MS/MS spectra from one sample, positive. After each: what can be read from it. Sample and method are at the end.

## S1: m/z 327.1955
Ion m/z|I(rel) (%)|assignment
98.985|22|
209.132|18|C16H17+ loss of C5H10O3
223.148|11|C17H19+ loss of C4H8O3
237.127|14|C17H17O+ loss of C4H10O2
239.143|37|C17H19O+ loss of C4H8O2
239.179|13|C18H23+ loss of C3H4O3
249.164|25|C19H21+ loss of C2H6O3
253.159|29|C18H21O+ loss of C3H6O2
267.174|67|C19H23O+ loss of C2H4O2
277.159|12|C20H21O+ loss of CH6O2
285.185|12|C19H25O2+ loss of C2H2O
295.169|40|C20H23O2+ loss of CH4O
309.185|26|C21H25O2+ loss of H2O
327.195|100|C21H27O3+ (precursor)
What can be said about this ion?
The ion is C21H27O3+. Estimated probability 1.00. Elutes at 39.4 min.

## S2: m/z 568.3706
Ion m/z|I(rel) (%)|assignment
86.097|99|C5H12N+
161.092|26|C6H13N2O3+
185.128|32|C9H17N2O2+
224.165|31|C13H22NO2+
242.174|14|
256.165|13|C12H22N3O3+
295.202|100|C16H27N2O3+
313.212|69|
380.291|22|C21H38N3O3+ loss of C7H12N2O4
384.249|18|C19H34N3O5+ loss of C9H16N2O2
408.286|46|C22H38N3O4+ loss of C6H12N2O3
426.296|55|C22H40N3O5+ loss of C6H10N2O2
497.334|24|C25H45N4O6+ loss of C3H5NO
540.375|13|C27H50N5O6+ loss of CO
Which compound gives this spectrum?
Ion C28H50N5O7+, likely [M+H]+ of C28H49N5O7; structure open. Likely class: Peptidomimetics. Estimated probability 1.00. Elutes at 39.5 min.
Possible structures for C28H49N5O7 [M+H]+ (probability): CCCCCCCCC1CC(=O)NCC(=O)NC(C)C(=O)NC(CC(C)C)C(=O)NC(C)C(=O)NC(C)C(=O)O1 (in silico) (0.08); Isariin C, CCCCCCC1CC(=O)NCC(=O)NC(C(C)C)C(=O)NC(CC(C)C)C(=O)NC(C)C(=O)NC(C)C(=O)O1 (0.05); CCCCCCC(C)C1CC(=O)NCC(=O)NC(C)C(=O)NC(CC(C)C)C(=O)NC(C)C(=O)NC(C)C(=O)O1 (in silico) (0.03); other (0.84)

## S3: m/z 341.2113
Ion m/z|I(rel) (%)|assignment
225.164|16|C17H21+ loss of C5H8O3
235.148|22|C18H19+ loss of C4H10O3
239.179|21|C18H23+ loss of C4H6O3
249.164|15|C19H21+ loss of C3H8O3
253.159|52|C18H21O+ loss of C4H8O2
263.179|22|C20H23+ loss of C2H6O3
267.174|68|C19H23O+ loss of C3H6O2
268.182|14|C19H24O+•
281.154|77|C19H21O2+ loss of C3H8O
281.190|59|
309.185|52|C21H25O2+ loss of CH4O
323.164|18|
323.200|14|C22H27O2+ loss of H2O
341.211|100|C22H29O3+ (precursor)
Identity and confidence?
The ion is C22H29O3+. Estimated probability 1.00. Elutes at 39.4 min.

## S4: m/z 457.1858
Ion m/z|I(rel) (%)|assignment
195.065|23|C10H11O4+
199.112|21|C14H15O+
213.127|21|C15H17O+
223.060|26|C11H11O5+
227.107|31|C15H15O2+
241.122|32|C16H17O2+
293.154|50|C20H21O2+ loss of C5H8O6
321.148|100|C21H21O3+ loss of C4H8O5
339.159|54|C21H23O4+ loss of C4H6O4
359.148|46|
393.169|20|C24H25O5+ loss of CH2O2 + H2O
411.180|27|C24H27O6+ loss of CH2O2
439.175|65|C25H27O7+ loss of H2O
457.186|45|C25H29O8+ (precursor)
Best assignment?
The ion is C25H29O8+. Estimated probability 1.00. Elutes at 39.4 min.

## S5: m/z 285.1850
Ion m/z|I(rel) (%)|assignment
157.101|9|C12H13+ loss of C7H12O2
160.977|9|
209.132|97|C16H17+ loss of C3H8O2
210.136|14|
211.148|50|C16H19+ loss of C3H6O2
215.107|15|C14H15O2+ loss of C5H10
222.969|12|
225.164|34|C17H21+ loss of C2H4O2
229.122|17|C15H17O2+ loss of C4H8
235.148|12|C18H19+ loss of CH6O2
239.179|17|C18H23+ loss of CH2O2
253.159|30|C18H21O+ loss of CH4O
267.174|9|C19H23O+ loss of H2O
285.185|100|C19H25O2+ (precursor)
What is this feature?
The ion is C19H25O2+. Estimated probability 0.99. Elutes at 39.4 min.

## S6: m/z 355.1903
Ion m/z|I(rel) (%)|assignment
235.148|19|C18H19+ loss of C4H8O4
239.143|10|C17H19O+ loss of C5H8O3
249.164|27|C19H21+ loss of C3H6O4
249.184|21|
253.158|25|C18H21O+ loss of C4H6O3
267.174|39|C19H23O+ loss of C3H4O3
277.159|13|C20H21O+ loss of C2H6O3
281.153|37|C19H21O2+ loss of C3H6O2
295.169|100|C20H23O2+ loss of C2H4O2
309.185|23|
323.164|12|C21H23O3+ loss of CH4O
327.195|17|C21H27O3+ loss of CO
337.179|40|
355.190|99|C22H27O4+ (precursor)
Identity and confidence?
The ion is C22H27O4+. Estimated probability 1.00. Elutes at 39.3 min.
Possible structures (probability): CC(=O)C12CCC(C)=CCC13CCC2C(C)(C=CC=C(C)C(=O)O)OC3=O as [M+H-H2O]+ (0.05); CC12CCC(=O)C=C1C=CC1C3CCC4(CCC(=O)O4)C3(C)CC3OC312 as [M+H]+ (0.05); other (0.90)

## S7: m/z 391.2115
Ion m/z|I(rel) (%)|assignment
149.023|60|C8H5O3+
211.148|20|C16H19+ loss of C6H12O6
253.159|22|C18H21O+ loss of C4H10O5
255.174|20|C18H23O+ loss of C4H8O5
271.169|13|C18H23O2+ loss of C4H8O4
285.185|100|C19H25O2+ loss of C3H6O4
287.200|83|C19H27O2+ loss of C3H4O4
295.169|41|C20H23O2+ loss of C2H8O4
297.185|15|C20H25O2+ loss of C2H6O4
313.180|21|C20H25O3+ loss of C2H6O3
315.195|15|C20H27O3+ loss of C2H4O3
327.195|54|C21H27O3+ loss of CH2O2 + H2O
329.211|62|C21H29O3+ loss of CH2O3
345.206|25|C21H29O4+ loss of CH2O2
Annotation?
The ion is C22H31O6+. Estimated probability 1.00. Elutes at 39.5 min.

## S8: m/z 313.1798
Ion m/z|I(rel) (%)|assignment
91.055|100|C7H7+
92.058|3|
149.023|50|C8H5O3+ loss of C12H20
225.164|2|
239.143|3|
253.159|6|C18H21O+ loss of C2H4O2
267.174|2|
285.185|2|
295.169|4|C20H23O2+ loss of H2O
313.180|12|C20H25O3+ (precursor)
Best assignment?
The ion is C20H25O3+. Estimated probability 1.00. Elutes at 39.6 min.

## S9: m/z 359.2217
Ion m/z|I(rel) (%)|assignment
173.133|16|C13H17+ loss of C9H14O4
209.132|37|C16H17+ loss of C6H14O4
211.148|23|C16H19+ loss of C6H12O4
239.179|60|C18H23+ loss of C4H8O4
267.174|62|C19H23O+ loss of C3H8O3
281.190|18|C20H25O+ loss of C2H6O3
285.185|90|C19H25O2+ loss of C3H6O2
299.200|100|C20H27O2+ loss of C2H4O2
309.185|27|C21H25O2+ loss of CH6O2
313.180|15|C20H25O3+ loss of C2H6O
313.216|19|C21H29O2+ loss of CH2O2
327.195|25|C21H27O3+ loss of CH4O
341.211|38|C22H29O3+ loss of H2O
359.221|67|C22H31O4+ (precursor)
What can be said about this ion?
The ion is C22H31O4+. Estimated probability 1.00. Elutes at 39.5 min.

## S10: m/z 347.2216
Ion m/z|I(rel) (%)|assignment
211.148|27|C16H19+ loss of C5H12O4
213.164|10|C16H21+ loss of C5H10O4
225.164|5|C17H21+ loss of C4H10O4
227.179|12|C17H23+ loss of C4H8O4
237.164|10|C18H21+ loss of C3H10O4
255.174|28|C18H23O+ loss of C3H8O3
285.185|13|C19H25O2+ loss of C2H6O2
286.188|11|
287.200|100|C19H27O2+ loss of C2H4O2
297.185|18|C20H25O2+ loss of CH6O2
301.216|5|C20H29O2+ loss of CH2O2
311.200|8|C21H27O2+ loss of 2 H2O
315.195|21|C20H27O3+ loss of CH4O
329.211|71|C21H29O3+ loss of H2O
What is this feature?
Ion C21H31O4+, likely [M+H]+ of C21H30O4; structure open. Estimated probability 0.90. Elutes at 39.6 min.

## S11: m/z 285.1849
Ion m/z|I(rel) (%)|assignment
125.000|13|
160.976|18|
203.107|19|C13H15O2+ loss of C6H10
209.132|22|C16H17+ loss of C3H8O2
210.136|15|
211.148|20|C16H19+ loss of C3H6O2
215.107|39|C14H15O2+ loss of C5H10
222.969|21|
225.127|16|C16H17O+ loss of C3H8O
225.164|17|C17H21+ loss of C2H4O2
229.122|41|C15H17O2+ loss of C4H8
239.179|51|C18H23+ loss of CH2O2
267.174|22|C19H23O+ loss of H2O
285.185|100|C19H25O2+ (precursor)
Identity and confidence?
The ion is C19H25O2+. Estimated probability 1.00. Elutes at 39.1 min.

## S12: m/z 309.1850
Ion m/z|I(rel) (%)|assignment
59.050|13|C3H7O+
211.112|26|C15H15O+ loss of C6H10O
225.127|11|C16H17O+ loss of C5H8O
225.164|11|C17H21+ loss of C4H4O2
235.148|15|C18H19+ loss of C3H6O2
237.164|11|C18H21+ loss of C3H4O2
249.164|74|C19H21+ loss of C2H4O2
251.143|41|C18H19O+ loss of C3H6O
263.179|11|C20H23+ loss of CH2O2
267.138|27|C18H19O2+ loss of C3H6
281.226|11|
291.174|17|C21H23O+ loss of H2O
291.211|14|
309.185|100|C21H25O2+ (precursor)
Identity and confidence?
The ion is C21H25O2+. Estimated probability 1.00. Elutes at 39.4 min.

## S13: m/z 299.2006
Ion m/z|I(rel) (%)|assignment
113.964|17|
191.107|15|C12H15O2+ loss of C8H12
211.148|21|C16H19+ loss of C4H8O2
225.127|13|C16H17O+ loss of C4H10O
229.122|16|C15H17O2+ loss of C5H10
239.143|35|C17H19O+ loss of C3H8O
239.179|72|C18H23+ loss of C2H4O2
243.138|13|C16H19O2+ loss of C4H8
253.159|14|C18H21O+ loss of C2H6O
253.195|14|C19H25+ loss of CH2O2
276.089|13|
281.154|17|
281.190|15|
299.200|100|C20H27O2+ (precursor)
What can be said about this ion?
The ion is C20H27O2+. Estimated probability 1.00. Elutes at 39.1 min.

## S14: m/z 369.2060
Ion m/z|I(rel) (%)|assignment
239.143|6|C17H19O+ loss of C6H10O3
249.164|30|C19H21+ loss of C4H8O4
267.174|50|C19H23O+ loss of C4H6O3
277.158|6|C20H21O+ loss of C3H8O3
278.166|7|
291.174|13|C21H23O+ loss of C2H6O3
295.169|100|C20H23O2+ loss of C3H6O2
296.175|13|
309.185|17|C21H25O2+ loss of C2H4O2
309.221|9|
337.179|14|
341.211|9|C22H29O3+ loss of CO
351.195|16|C23H27O3+ loss of H2O
369.206|42|C23H29O4+ (precursor)
Identity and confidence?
The ion is C23H29O4+. Estimated probability 1.00. Elutes at 39.3 min.

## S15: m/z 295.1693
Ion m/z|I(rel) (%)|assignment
157.050|90|
158.053|10|
171.138|34|
203.091|20|
213.127|10|C15H17O+ loss of C5H6O
225.127|15|C16H17O+ loss of C4H6O
235.148|26|C18H19+ loss of C2H4O2
237.127|97|C17H17O+ loss of C3H6O
249.164|20|C19H21+ loss of CH2O2
253.122|13|C17H17O2+ loss of C3H6
267.174|76|C19H23O+ loss of CO
277.159|62|C20H21O+ loss of H2O
277.216|11|
295.169|100|C20H23O2+ (precursor)
Identity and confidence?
The ion is C20H23O2+. Estimated probability 0.98. Elutes at 39.6 min.

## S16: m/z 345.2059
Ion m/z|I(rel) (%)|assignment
209.132|24|C16H17+ loss of C5H12O4
211.148|9|C16H19+ loss of C5H10O4
223.148|7|C17H19+ loss of C4H10O4
225.164|16|C17H21+ loss of C4H8O4
237.112|6|C13H17O4+ loss of C8H12
253.159|33|C18H21O+ loss of C3H8O3
271.169|14|C18H23O2+ loss of C3H6O2
285.185|100|C19H25O2+ loss of C2H4O2
286.189|8|
295.169|8|C20H23O2+ loss of CH6O2
299.201|5|C20H27O2+ loss of CH2O2
313.180|11|C20H25O3+ loss of CH4O
327.195|19|C21H27O3+ loss of H2O
345.206|43|C21H29O4+ (precursor)
Which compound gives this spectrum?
The ion is C21H29O4+. Estimated probability 0.99. Elutes at 39.3 min.

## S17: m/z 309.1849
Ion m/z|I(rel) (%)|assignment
171.080|9|C12H11O+ loss of C9H14O
211.112|10|C15H15O+ loss of C6H10O
213.127|6|C15H17O+ loss of C6H8O
225.127|23|C16H17O+ loss of C5H8O
225.164|5|C17H21+ loss of C4H4O2
235.112|7|C17H15O+ loss of C4H10O
237.164|6|C18H21+ loss of C3H4O2
249.164|20|C19H21+ loss of C2H4O2
251.143|100|C18H19O+ loss of C3H6O
267.138|8|C18H19O2+ loss of C3H6
281.226|6|
291.174|27|C21H23O+ loss of H2O
291.210|9|
309.185|74|C21H25O2+ (precursor)
Annotation?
The ion is C21H25O2+. Estimated probability 1.00. Elutes at 39.7 min.

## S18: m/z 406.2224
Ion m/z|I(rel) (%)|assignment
121.101|5|C9H13+
237.112|14|C13H17O4+ loss of C9H15NO2
265.159|21|C19H21O+ loss of C3H11NO5
283.169|51|C19H23O2+ loss of C3H9NO4
285.185|9|C19H25O2+ loss of C3H7NO4
297.185|8|C20H25O2+ loss of C2H7NO4
325.180|20|C21H25O3+ loss of CH7NO3
327.195|10|C21H27O3+ loss of CH5NO3
327.231|4|
343.190|25|C21H27O4+ loss of CH5NO2
345.206|100|C21H29O4+ loss of CH3NO2
346.209|9|
361.201|4|
371.185|6|C22H27O5+ loss of H2O + NH3
Which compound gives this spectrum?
Ion C22H32NO6+, likely [M+NH4]+ of C22H28O6; structure open. Estimated probability 0.98. Elutes at 39.3 min.

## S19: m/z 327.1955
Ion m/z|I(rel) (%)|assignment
98.985|26|
174.992|10|
239.143|68|C17H19O+ loss of C4H8O2
239.179|21|
249.164|31|C19H21+ loss of C2H6O3
253.158|23|C18H21O+ loss of C3H6O2
263.179|8|C20H23+ loss of CH2O2 + H2O
267.138|11|C18H19O2+ loss of C3H8O
267.174|100|C19H23O+ loss of C2H4O2
281.190|15|
295.169|42|C20H23O2+ loss of CH4O
299.200|13|C20H27O2+ loss of CO
309.185|36|C21H25O2+ loss of H2O
327.195|68|C21H27O3+ (precursor)
Best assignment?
The ion is C21H27O3+. Estimated probability 1.00. Elutes at 39.1 min.

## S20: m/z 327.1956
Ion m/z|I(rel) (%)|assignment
98.985|8|
209.132|9|C16H17+ loss of C5H10O3
211.148|8|C16H19+ loss of C5H8O3
239.143|12|C17H19O+ loss of C4H8O2
239.179|12|C18H23+ loss of C3H4O3
249.164|13|C19H21+ loss of C2H6O3
253.159|11|C18H21O+ loss of C3H6O2
267.174|33|C19H23O+ loss of C2H4O2
281.190|7|C20H25O+ loss of CH2O2
285.185|15|C19H25O2+ loss of C2H2O
295.169|8|C20H23O2+ loss of CH4O
309.185|25|C21H25O2+ loss of H2O
309.221|8|
327.195|100|C21H27O3+ (precursor)
Best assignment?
The ion is C21H27O3+. Estimated probability 1.00. Elutes at 39.7 min.

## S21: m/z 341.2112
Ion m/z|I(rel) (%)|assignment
209.132|13|C16H17+ loss of C6H12O3
235.148|12|C18H19+ loss of C4H10O3
239.179|16|C18H23+ loss of C4H6O3
249.164|10|C19H21+ loss of C3H8O3
251.143|11|C18H19O+ loss of C4H10O2
253.159|20|C18H21O+ loss of C4H8O2
263.179|17|C20H23+ loss of C2H6O3
267.174|47|C19H23O+ loss of C3H6O2
281.154|22|C19H21O2+ loss of C3H8O
281.190|34|C20H25O+ loss of C2H4O2
299.200|10|C20H27O2+ loss of C2H2O
309.185|57|C21H25O2+ loss of CH4O
323.200|10|C22H27O2+ loss of H2O
341.211|100|C22H29O3+ (precursor)
What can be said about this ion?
The ion is C22H29O3+. Estimated probability 1.00. Elutes at 39.7 min.

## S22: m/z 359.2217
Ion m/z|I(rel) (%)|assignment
173.133|7|C13H17+ loss of C9H14O4
209.132|35|C16H17+ loss of C6H14O4
211.148|13|C16H19+ loss of C6H12O4
239.179|44|C18H23+ loss of C4H8O4
249.164|10|C19H21+ loss of C3H10O4
267.174|47|C19H23O+ loss of C3H8O3
271.169|7|C18H23O2+ loss of C4H8O2
281.190|10|C20H25O+ loss of C2H6O3
285.185|20|C19H25O2+ loss of C3H6O2
299.200|100|C20H27O2+ loss of C2H4O2
309.185|16|C21H25O2+ loss of CH6O2
327.195|20|C21H27O3+ loss of CH4O
341.211|21|C22H29O3+ loss of H2O
359.221|17|C22H31O4+ (precursor)
Best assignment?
The ion is C22H31O4+. Estimated probability 1.00. Elutes at 39.7 min.

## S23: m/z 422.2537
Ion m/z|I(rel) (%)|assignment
239.143|16|
239.179|17|C18H23+ loss of C5H13NO6
249.164|23|
255.195|49|C15H27O3+ loss of C8H9NO3
267.174|75|
285.185|30|C19H25O2+ loss of C4H11NO4
295.169|100|C20H23O2+ loss of C3H13NO4
299.200|25|C20H27O2+ loss of C3H9NO4
309.185|41|C21H25O2+ loss of C2H11NO4
327.195|32|C21H27O3+ loss of C2H9NO3
341.211|42|C22H29O3+ loss of CH7NO3
351.195|32|C23H27O3+ loss of H9NO3
359.221|17|
369.206|33|C23H29O4+ loss of 2 H2O + NH3
Identity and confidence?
Ion C23H36NO6+, likely [M+NH4]+ of C23H32O6; structure open. Estimated probability 0.97. Elutes at 39.3 min.

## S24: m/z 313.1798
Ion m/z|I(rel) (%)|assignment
91.055|100|C7H7+
92.058|3|
149.023|51|C8H5O3+ loss of C12H20
225.164|3|
239.143|4|
249.164|2|
253.158|6|C18H21O+ loss of C2H4O2
267.174|3|
295.169|6|C20H23O2+ loss of H2O
313.179|14|C20H25O3+ (precursor)
Best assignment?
The ion is C20H25O3+. Estimated probability 0.99. Elutes at 39.3 min.

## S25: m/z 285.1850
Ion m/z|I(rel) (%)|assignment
160.976|11|
183.117|11|C14H15+ loss of C5H10O2
209.132|69|C16H17+ loss of C3H8O2
211.148|55|C16H19+ loss of C3H6O2
215.107|14|C14H15O2+ loss of C5H10
222.969|15|
225.127|17|C16H17O+ loss of C3H8O
225.164|26|C17H21+ loss of C2H4O2
229.122|17|C15H17O2+ loss of C4H8
239.179|28|C18H23+ loss of CH2O2
253.159|21|C18H21O+ loss of CH4O
255.174|23|C18H23O+ loss of CH2O
267.174|19|C19H23O+ loss of H2O
285.185|100|C19H25O2+ (precursor)
Annotation?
The ion is C19H25O2+. Estimated probability 0.99. Elutes at 39.7 min.

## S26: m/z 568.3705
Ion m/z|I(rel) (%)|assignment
86.097|91|C5H12N+
161.092|23|C6H13N2O3+
185.128|33|C9H17N2O2+
224.164|36|C13H22NO2+
241.180|14|C14H25O3+
242.174|27|
295.201|83|
313.212|100|C14H27N5O3+•
380.291|16|C21H38N3O3+ loss of C7H12N2O4
384.249|27|
408.285|36|C22H38N3O4+ loss of C6H12N2O3
426.296|71|
497.333|30|C25H45N4O6+ loss of C3H5NO
540.375|17|
What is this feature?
Ion C28H50N5O7+, likely [M+H]+ of C28H49N5O7; structure open. Likely class: Peptidomimetics. Estimated probability 1.00. Elutes at 39.2 min.
Possible structures for C28H49N5O7 [M+H]+ (probability): CCCCCCCCC1CC(=O)NCC(=O)NC(C)C(=O)NC(CC(C)C)C(=O)NC(C)C(=O)NC(C)C(=O)O1 (in silico) (0.08); Isariin C, CCCCCCC1CC(=O)NCC(=O)NC(C(C)C)C(=O)NC(CC(C)C)C(=O)NC(C)C(=O)NC(C)C(=O)O1 (0.05); CCCCCCC(C)C1CC(=O)NCC(=O)NC(C)C(=O)NC(CC(C)C)C(=O)NC(C)C(=O)NC(C)C(=O)O1 (in silico) (0.03); other (0.84)

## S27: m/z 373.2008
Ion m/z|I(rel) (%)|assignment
187.097|12|C9H15O4+ loss of C13H14O
253.159|25|C18H21O+ loss of C4H8O4
267.174|13|C19H23O+ loss of C3H6O4
268.263|18|
269.267|66|
281.154|12|C19H21O2+ loss of C3H8O3
285.185|32|C19H25O2+ loss of C3H4O3
295.169|31|C20H23O2+ loss of C2H6O3
299.164|9|C19H23O3+ loss of C3H6O2
309.185|10|C21H25O2+ loss of CH2O2 + H2O
313.180|13|C20H25O3+ loss of C2H4O2
327.195|100|C21H27O3+ loss of CH2O2
355.190|10|C22H27O4+ loss of H2O
373.201|60|C22H29O5+ (precursor)
Annotation?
Ion C22H29O5+, likely [M+H]+ of C22H28O5; structure open. Estimated probability 0.96. Elutes at 39.7 min.

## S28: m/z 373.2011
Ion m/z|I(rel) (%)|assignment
209.132|7|C16H17+ loss of C6H12O5
235.148|7|C18H19+ loss of C4H10O5
237.127|6|C17H17O+ loss of C5H12O4
253.159|23|C18H21O+ loss of C4H8O4
277.159|8|C20H21O+ loss of C2H8O4
281.153|8|C19H21O2+ loss of C3H8O3
285.185|42|C19H25O2+ loss of C3H4O3
295.169|40|C20H23O2+ loss of C2H6O3
299.164|9|C19H23O3+ loss of C3H6O2
313.180|12|C20H25O3+ loss of C2H4O2
327.195|100|C21H27O3+ loss of CH2O2
341.175|7|C21H25O4+ loss of CH4O
355.190|9|C22H27O4+ loss of H2O
373.201|22|C22H29O5+ (precursor)
Which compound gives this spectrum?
The ion is C22H29O5+. Estimated probability 1.00. Elutes at 39.4 min.

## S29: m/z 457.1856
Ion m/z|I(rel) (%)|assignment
195.065|23|C10H11O4+
199.112|19|C14H15O+
223.060|24|C11H11O5+
227.107|24|C15H15O2+
241.122|36|C16H17O2+
251.143|22|C18H19O+
293.154|49|C20H21O2+ loss of C5H8O6
321.149|100|C21H21O3+ loss of C4H8O5
339.159|49|C21H23O4+ loss of C4H6O4
359.148|42|
393.170|21|C24H25O5+ loss of CH2O2 + H2O
411.180|25|C24H27O6+ loss of CH2O2
439.175|71|C25H27O7+ loss of H2O
457.186|44|C25H29O8+ (precursor)
Best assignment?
The ion is C25H29O8+. Estimated probability 1.00. Elutes at 39.7 min.

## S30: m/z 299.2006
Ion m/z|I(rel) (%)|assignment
113.964|13|
183.117|12|C14H15+ loss of C6H12O2
209.132|38|C16H17+ loss of C4H10O2
211.148|32|C16H19+ loss of C4H8O2
225.164|12|C17H21+ loss of C3H6O2
239.143|31|C17H19O+ loss of C3H8O
239.179|87|C18H23+ loss of C2H4O2
249.164|10|C19H21+ loss of CH6O2
253.159|13|C18H21O+ loss of C2H6O
267.174|22|C19H23O+ loss of CH4O
276.089|10|
281.153|16|
281.189|17|
299.201|100|C20H27O2+ (precursor)
Identity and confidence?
The ion is C20H27O2+. Estimated probability 1.00. Elutes at 39.5 min.

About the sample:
Organism: Aspergillus nidulans
Acquired on: Q Exactive
Preparation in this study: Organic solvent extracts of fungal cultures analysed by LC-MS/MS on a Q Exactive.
Sample: extract: organic solvent extract; genotype: wild type; strain: FGSC A4
Data set: Effect of HDAC inhibition on metabolome of Aspergillus nidulans and discovery of many aspercryptins
Tags: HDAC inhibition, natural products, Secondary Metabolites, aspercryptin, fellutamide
